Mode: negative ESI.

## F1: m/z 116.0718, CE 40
59.0137 2 C2H3O2- (C3H7N lost)
72.0456 4 C3H6NO- (C2H4O lost)
73.0295 4 C3H5O2- (C2H5N lost)
74.0249 5 C2H4NO2- (C3H6 lost)
98.0248 3
100.9690 1
116.0718 100 C5H10NO2- precursor
Annotation: Composition C5H10NO2-; not identified further. Elutes at 329 s.

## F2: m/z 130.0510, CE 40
58.0297 14 C2H4NO- (C3H4O2 lost)
88.0405 100 C3H6NO2- (C2H2O lost)
130.0514 30 C5H8NO3- precursor
Annotation: Composition C5H8NO3-; not identified further. Elutes at 213 s.

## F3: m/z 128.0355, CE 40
55.0188 2 C3H3O- (C2H3NO2 lost)
57.0344 12 C3H5O- (C2HNO2 lost)
67.0189 12 C4H3O- (CH3NO2 lost)
85.0298 5 C4H5O2- (HNCO lost)
122.0376 1
128.0355 100 C5H6NO3- precursor
Annotation: Composition C5H6NO3-; not identified further. Elutes at 319 s.

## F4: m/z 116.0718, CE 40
59.0138 3 C2H3O2- (C3H7N lost)
73.0295 3 C3H5O2- (C2H5N lost)
74.0249 3 C2H4NO2- (C3H6 lost)
98.0248 2
99.9259 3
100.1337 1
116.0718 100 C5H10NO2- precursor
Annotation: Composition C5H10NO2-; not identified further. Likely class: Carboxylic acids and derivatives. Elutes at 295 s.

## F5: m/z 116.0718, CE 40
67.8858 1
72.0457 1 C3H6NO- (C2H4O lost)
73.0296 5 C3H5O2- (C2H5N lost)
74.0249 5 C2H4NO2- (C3H6 lost)
98.0245 2
99.9257 4
116.0718 100 C5H10NO2- precursor
Annotation: Composition C5H10NO2-; not identified further. Likely class: Carboxylic acids and derivatives. Elutes at 306 s.

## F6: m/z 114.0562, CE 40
66.0350 2 C4H4N- (CH4O2 lost)
66.0389 1
69.9992 1
71.0139 2 C3H3O2- (C2H5N lost)
72.0093 1 C2H2NO2- (C3H6 lost)
87.0697 1
114.0562 100 C5H8NO2- precursor
Annotation: Composition C5H8NO2-; not identified further. Likely class: Carboxylic acids and derivatives. Elutes at 278 s.

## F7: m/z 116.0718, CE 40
72.0455 2 C3H6NO- (C2H4O lost)
73.0296 6 C3H5O2- (C2H5N lost)
74.0249 4 C2H4NO2- (C3H6 lost)
98.0245 1
99.9260 3
116.0718 100 C5H10NO2- precursor
Annotation: Composition C5H10NO2-; not identified further. Likely class: Carboxylic acids and derivatives. Elutes at 129 s.

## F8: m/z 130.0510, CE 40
68.0224 30
88.0408 100 C3H6NO2- (C2H2O lost)
100.9073 30
Annotation: Composition C5H8NO3-; not identified further. Elutes at 351 s.

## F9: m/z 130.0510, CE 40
58.0296 23 C2H4NO- (C3H4O2 lost)
61.0903 17
88.0406 100 C3H6NO2- (C2H2O lost)
98.9858 19
117.1460 19
Annotation: Composition C5H8NO3-; not identified further. Elutes at 158 s.

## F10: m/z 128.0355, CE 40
57.0344 3 C3H5O- (C2HNO2 lost)
67.0190 4 C4H3O- (CH3NO2 lost)
73.9133 2
82.0305 3 C4H4NO- (CH2O2 lost)
84.8901 2
85.0295 2 C4H5O2- (HNCO lost)
121.8458 2
128.0356 100 C5H6NO3- precursor
Annotation: Composition C5H6NO3-; not identified further. Elutes at 331 s.

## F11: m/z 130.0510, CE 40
58.0299 12 C2H4NO- (C3H4O2 lost)
63.9012 13
88.0406 100 C3H6NO2- (C2H2O lost)
Annotation: Composition C5H8NO3-; not identified further. Elutes at 137 s.

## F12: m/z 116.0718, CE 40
59.0137 4 C2H3O2- (C3H7N lost)
72.0455 2 C3H6NO- (C2H4O lost)
73.0297 4 C3H5O2- (C2H5N lost)
74.0248 4 C2H4NO2- (C3H6 lost)
97.9659 1
98.0247 3
99.9257 3
116.0718 100 C5H10NO2- precursor
Annotation: Composition C5H10NO2-; not identified further. Likely class: Carboxylic acids and derivatives. Elutes at 340 s.

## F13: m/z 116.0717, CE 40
59.0136 1 C2H3O2- (C3H7N lost)
73.0296 6 C3H5O2- (C2H5N lost)
74.0249 3 C2H4NO2- (C3H6 lost)
89.8827 2
98.0247 2
116.0718 100 C5H10NO2- precursor
Annotation: Composition C5H10NO2-; not identified further. Elutes at 227 s.

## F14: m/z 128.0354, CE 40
82.0302 3 C4H4NO- (CH2O2 lost)
85.0301 2 C4H5O2- (HNCO lost)
101.8590 1
128.0356 100 C5H6NO3- precursor
Annotation: Composition C5H6NO3-; not identified further. Elutes at 273 s.

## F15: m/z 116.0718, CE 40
59.0137 1 C2H3O2- (C3H7N lost)
72.0455 2 C3H6NO- (C2H4O lost)
73.0296 5 C3H5O2- (C2H5N lost)
74.0250 3 C2H4NO2- (C3H6 lost)
99.9258 4
116.0718 100 C5H10NO2- precursor
Annotation: Composition C5H10NO2-; not identified further. Elutes at 194 s.

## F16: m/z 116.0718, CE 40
59.0137 2 C2H3O2- (C3H7N lost)
72.0455 2 C3H6NO- (C2H4O lost)
73.0296 4 C3H5O2- (C2H5N lost)
74.0249 4 C2H4NO2- (C3H6 lost)
98.0248 2
116.0718 100 C5H10NO2- precursor
Annotation: Composition C5H10NO2-; not identified further. Likely class: Carboxylic acids and derivatives. Elutes at 283 s.

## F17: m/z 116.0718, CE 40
59.0138 2 C2H3O2- (C3H7N lost)
73.0296 4 C3H5O2- (C2H5N lost)
74.0249 3 C2H4NO2- (C3H6 lost)
98.0248 2
99.9257 4
116.0718 100 C5H10NO2- precursor
Annotation: Composition C5H10NO2-; not identified further. Likely class: Carboxylic acids and derivatives. Elutes at 172 s.

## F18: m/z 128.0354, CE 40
59.9973 1
82.0301 2 C4H4NO- (CH2O2 lost)
84.0457 2 C4H6NO- (CO2 lost)
128.0355 100 C5H6NO3- precursor
Annotation: Composition C5H6NO3-; not identified further. Elutes at 131 s.

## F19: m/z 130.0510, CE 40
61.9884 47
68.0220 29
79.0090 27
88.0407 100 C3H6NO2- (C2H2O lost)
130.0512 41 C5H8NO3- precursor
Annotation: Composition C5H8NO3-; not identified further. Likely class: Carboxylic acids and derivatives. Elutes at 316 s.

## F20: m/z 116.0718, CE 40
72.0457 2 C3H6NO- (C2H4O lost)
73.0297 6 C3H5O2- (C2H5N lost)
74.0249 4 C2H4NO2- (C3H6 lost)
89.0148 2
98.0246 2
116.0718 100 C5H10NO2- precursor
Annotation: Composition C5H10NO2-; not identified further. Likely class: Carboxylic acids and derivatives. Elutes at 249 s.

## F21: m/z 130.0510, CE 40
85.0665 42
88.0406 100 C3H6NO2- (C2H2O lost)
108.8912 17
108.9516 20
Annotation: Composition C5H8NO3-; not identified further. Elutes at 373 s.

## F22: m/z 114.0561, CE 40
66.0349 2 C4H4N- (CH4O2 lost)
71.0139 12 C3H3O2- (C2H5N lost)
114.0561 100 C5H8NO2- precursor
Annotation: Composition C5H8NO2-; not identified further. Elutes at 312 s.

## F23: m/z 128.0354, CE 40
57.0344 4 C3H5O- (C2HNO2 lost)
59.0626 1
67.0188 3 C4H3O- (CH3NO2 lost)
128.0355 100 C5H6NO3- precursor
Annotation: Composition C5H6NO3-; not identified further. Elutes at 342 s.

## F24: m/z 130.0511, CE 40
58.0295 14 C2H4NO- (C3H4O2 lost)
86.0617 20 C4H8NO- (CO2 lost)
88.0408 100 C3H6NO2- (C2H2O lost)
109.0537 17
130.0509 25 C5H8NO3- precursor
Annotation: Composition C5H8NO3-; not identified further. Likely class: Carboxylic acids and derivatives. Elutes at 148 s.

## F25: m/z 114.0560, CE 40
71.0140 6 C3H3O2- (C2H5N lost)
72.0092 10 C2H2NO2- (C3H6 lost)
86.0252 2 C3H4NO2- (C2H4 lost)
87.0091 3
114.0562 100 C5H8NO2- precursor
Annotation: Composition C5H8NO2-; not identified further. Elutes at 324 s.

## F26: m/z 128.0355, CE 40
57.0343 2 C3H5O- (C2HNO2 lost)
63.8940 2
67.0190 5 C4H3O- (CH3NO2 lost)
82.0303 2 C4H4NO- (CH2O2 lost)
85.0300 3 C4H5O2- (HNCO lost)
91.9669 2
128.0355 100 C5H6NO3- precursor
Annotation: Composition C5H6NO3-; not identified further. Elutes at 308 s.

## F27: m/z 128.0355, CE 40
67.0189 2 C4H3O- (CH3NO2 lost)
82.0302 3 C4H4NO- (CH2O2 lost)
94.0790 1
128.0355 100 C5H6NO3- precursor
Annotation: Composition C5H6NO3-; not identified further. Elutes at 285 s.

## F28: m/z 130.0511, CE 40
84.0820 20
88.0405 100 C3H6NO2- (C2H2O lost)
130.0509 33 C5H8NO3- precursor
Annotation: Composition C5H8NO3-; not identified further. Likely class: Carboxylic acids and derivatives. Elutes at 169 s.

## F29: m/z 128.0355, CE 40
57.0344 4 C3H5O- (C2HNO2 lost)
67.0191 3 C4H3O- (CH3NO2 lost)
82.0300 3 C4H4NO- (CH2O2 lost)
128.0355 100 C5H6NO3- precursor
Annotation: Composition C5H6NO3-; not identified further. Likely class: Carboxylic acids and derivatives. Elutes at 353 s.

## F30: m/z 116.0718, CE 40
72.0457 2 C3H6NO- (C2H4O lost)
73.0295 5 C3H5O2- (C2H5N lost)
74.0249 6 C2H4NO2- (C3H6 lost)
98.0247 2
105.9098 2
116.0718 100 C5H10NO2- precursor
Annotation: Composition C5H10NO2-; not identified further. Likely class: Carboxylic acids and derivatives. Elutes at 272 s.

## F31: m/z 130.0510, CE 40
58.0296 31 C2H4NO- (C3H4O2 lost)
66.0205 22
88.0407 100 C3H6NO2- (C2H2O lost)
120.9071 24
130.0516 34 C5H8NO3- precursor
Annotation: Composition C5H8NO3-; not identified further. Likely class: Carboxylic acids and derivatives. Elutes at 191 s.

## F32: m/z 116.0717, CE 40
59.0137 5 C2H3O2- (C3H7N lost)
71.0138 1 C3H3O2- (C2H7N lost)
72.0457 1 C3H6NO- (C2H4O lost)
73.0295 6 C3H5O2- (C2H5N lost)
74.0249 5 C2H4NO2- (C3H6 lost)
99.9256 1
116.0718 100 C5H10NO2- precursor
Annotation: Composition C5H10NO2-; not identified further. Likely class: Carboxylic acids and derivatives. Elutes at 363 s.

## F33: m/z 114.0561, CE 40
59.0138 2 C2H3O2- (C3H5N lost)
66.0347 2 C4H4N- (CH4O2 lost)
71.0138 2 C3H3O2- (C2H5N lost)
114.0561 100 C5H8NO2- precursor
Annotation: Composition C5H8NO2-; not identified further. Elutes at 155 s.

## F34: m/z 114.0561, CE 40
66.0350 1 C4H4N- (CH4O2 lost)
71.0140 5 C3H3O2- (C2H5N lost)
114.0561 100 C5H8NO2- precursor
Annotation: Composition C5H8NO2-; not identified further. Elutes at 301 s.

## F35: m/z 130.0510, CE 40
61.9882 31
86.0614 25 C4H8NO- (CO2 lost)
88.0406 100 C3H6NO2- (C2H2O lost)
130.0512 43 C5H8NO3- precursor
Annotation: Composition C5H8NO3-; not identified further. Likely class: Carboxylic acids and derivatives. Elutes at 305 s.

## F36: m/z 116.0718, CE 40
59.0136 5 C2H3O2- (C3H7N lost)
72.0454 2 C3H6NO- (C2H4O lost)
73.0296 6 C3H5O2- (C2H5N lost)
74.0250 3 C2H4NO2- (C3H6 lost)
116.0718 100 C5H10NO2- precursor
Annotation: Composition C5H10NO2-; not identified further. Likely class: Carboxylic acids and derivatives. Elutes at 352 s.

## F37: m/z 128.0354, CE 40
67.0187 3 C4H3O- (CH3NO2 lost)
76.9405 1
82.0305 2 C4H4NO- (CH2O2 lost)
122.1087 2
128.0355 100 C5H6NO3- precursor
Annotation: Composition C5H6NO3-; not identified further. Elutes at 365 s.

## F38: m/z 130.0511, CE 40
56.9054 23
56.9956 28
88.0407 100 C3H6NO2- (C2H2O lost)
Annotation: Composition C5H8NO3-; not identified further. Elutes at 202 s.

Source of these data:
Source: Mus musculus
Mass spectrometer: Thermo Q Exactive Orbitrap
Genotype: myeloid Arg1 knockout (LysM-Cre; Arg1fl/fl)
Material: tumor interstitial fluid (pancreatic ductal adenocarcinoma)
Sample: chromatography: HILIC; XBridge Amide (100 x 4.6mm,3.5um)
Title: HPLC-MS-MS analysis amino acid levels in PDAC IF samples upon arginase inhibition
